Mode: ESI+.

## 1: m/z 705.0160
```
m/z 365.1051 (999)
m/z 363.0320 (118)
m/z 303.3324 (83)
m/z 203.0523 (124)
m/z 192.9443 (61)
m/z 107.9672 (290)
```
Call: Not annotated. RT 1.0 min.

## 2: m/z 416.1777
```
m/z 250.8340 (60)
m/z 244.1691 (57)
m/z 240.1089 (999)
m/z 225.0237 (78)
m/z 222.0982 (229) (C8H16NO6+)
m/z 196.0828 (726)
m/z 180.0873 (124) (C6H14NO5+)
m/z 179.0802 (106)
m/z 168.0881 (252)
m/z 166.0725 (104)
m/z 165.0648 (316) (C6H7N5O+•)
m/z 74.0970 (300) (C4H12N+)
```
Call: Likely formula C16H25N5O8 ([M+H]+, ion C16H26N5O8+). Likely class: Pteridines and derivatives. RT 1.0 min.

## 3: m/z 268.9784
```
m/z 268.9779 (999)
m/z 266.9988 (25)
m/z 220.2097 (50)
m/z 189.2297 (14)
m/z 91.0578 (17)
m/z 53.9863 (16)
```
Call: No confident match or formula. RT 0.6 min.

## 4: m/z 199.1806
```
m/z 199.1809 (214) (precursor)
m/z 194.9437 (214)
m/z 193.9475 (49)
m/z 100.0761 (287) (C5H10NO+ (C6H13N lost))
m/z 83.0861 (92) (C6H11+)
m/z 74.0971 (999) (C4H12N+)
m/z 72.0450 (53) (C3H6NO+)
m/z 69.0705 (66) (C5H9+)
m/z 55.0550 (48) (C4H7+)
```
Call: Likely formula C11H22N2O ([M+H]+, ion C11H23N2O+). Likely class: Organic carbonic acids and derivatives. RT 0.7 min.
Chance of each structure for C11H22N2O [M+H]+: 0.20 3-cyclohexyl-1,1-diethylurea, CCN(CC)C(=O)NC1CCCCC1; 0.80 not listed

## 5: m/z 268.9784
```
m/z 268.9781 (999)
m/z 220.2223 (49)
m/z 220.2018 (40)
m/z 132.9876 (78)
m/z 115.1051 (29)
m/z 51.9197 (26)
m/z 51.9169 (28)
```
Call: Unknown. RT 0.8 min.

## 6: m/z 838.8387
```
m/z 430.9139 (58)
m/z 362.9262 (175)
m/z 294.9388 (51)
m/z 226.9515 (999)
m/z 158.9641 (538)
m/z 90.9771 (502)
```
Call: No confident match or formula. RT 0.9 min.

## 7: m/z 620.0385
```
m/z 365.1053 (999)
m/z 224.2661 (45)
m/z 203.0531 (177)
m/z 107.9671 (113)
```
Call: Unknown. RT 1.0 min.

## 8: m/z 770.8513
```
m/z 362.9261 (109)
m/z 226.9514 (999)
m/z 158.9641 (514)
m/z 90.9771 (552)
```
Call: No annotation. RT 0.8 min.

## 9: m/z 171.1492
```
m/z 171.1492 (833) (precursor)
m/z 165.9867 (42)
m/z 89.0714 (999) (C3H9N2O+ (C6H10 lost))
m/z 83.0860 (233) (C6H11+ (C3H8N2O lost))
m/z 72.0450 (834) (C3H6NO+ (C6H13N lost))
m/z 55.0549 (108) (C4H7+)
```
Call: Likely formula C9H18N2O ([M+H]+, ion C9H19N2O+). RT 0.8 min.
Chance of each structure for C9H18N2O [M+H]+: 0.28 3-Cyclohexyl-1,1-dimethylurea, CN(C)C(=O)NC1CCCCC1; 0.72 not listed

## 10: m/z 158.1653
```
m/z 115.1233 (73) (C6H15N2+ (C2H5N lost))
m/z 98.0969 (168) (C6H12N+ (C2H8N2 lost))
m/z 89.1078 (568) (C4H13N2+ (C4H7N lost))
m/z 86.0970 (54) (C5H12N+ (C3H8N2 lost))
m/z 84.0813 (736) (C5H10N+ (C3H10N2 lost))
m/z 72.0814 (999) (C4H10N+ (C4H10N2 lost))
m/z 70.0657 (572) (C4H8N+ (C4H12N2 lost))
m/z 58.0658 (144) (C3H8N+)
```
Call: Likely formula C8H19N3 ([M+H]+, ion C8H20N3+). Likely class: Organonitrogen compounds. RT 1.0 min.
Chance of each structure for C8H19N3 [M+H]+: 0.15 NCC=CCNCCCCN (in silico); 0.03 CNCCCNCC=CCN (in silico); 0.82 not listed

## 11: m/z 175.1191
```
m/z 175.1189 (455) (precursor)
m/z 158.0926 (140) (C6H12N3O2+ (NH3 lost))
m/z 130.0975 (209) (C5H12N3O+ (CH3NO lost))
m/z 116.0709 (502) (C5H10NO2+ from *CCCC(N)C(=O)O)
m/z 112.0873 (72) (C5H10N3+ (CH5NO2 lost))
m/z 72.0814 (55) (C4H10N+)
m/z 70.0658 (999) (C4H8N+)
m/z 60.0563 (568)
```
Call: [M+H]+ of Arginine (C6H14N4O2); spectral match. N=C(N)NCCCC(N)C(=O)O. Compound class: Organic acids and derivatives > Carboxylic acids and derivatives. RT 0.9 min.

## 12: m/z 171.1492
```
m/z 171.1493 (936) (precursor)
m/z 89.0714 (999) (C3H9N2O+ (C6H10 lost))
m/z 83.0861 (250) (C6H11+ (C3H8N2O lost))
m/z 72.0450 (864) (C3H6NO+ (C6H13N lost))
m/z 55.0549 (104) (C4H7+)
```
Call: Likely formula C9H18N2O ([M+H]+, ion C9H19N2O+). RT 1.0 min.
Chance of each structure for C9H18N2O [M+H]+: 0.28 3-Cyclohexyl-1,1-dimethylurea, CN(C)C(=O)NC1CCCCC1; 0.72 not listed

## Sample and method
Organism: Mastigocladus laminosus SAG 4.84
MS platform: Q Exactive HF
Preparation in this study: Supernatant SPE or methanol-water (4:1) cell pellet extraction; Kinetex C18 micro-flow column, positive ESI, data-dependent MS/MS on Q Exactive HF.
Method: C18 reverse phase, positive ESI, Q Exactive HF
Extract: methanol-water (4:1)
Material: cell pellet
Study: Native metabolomics cyanobacteria protease screen
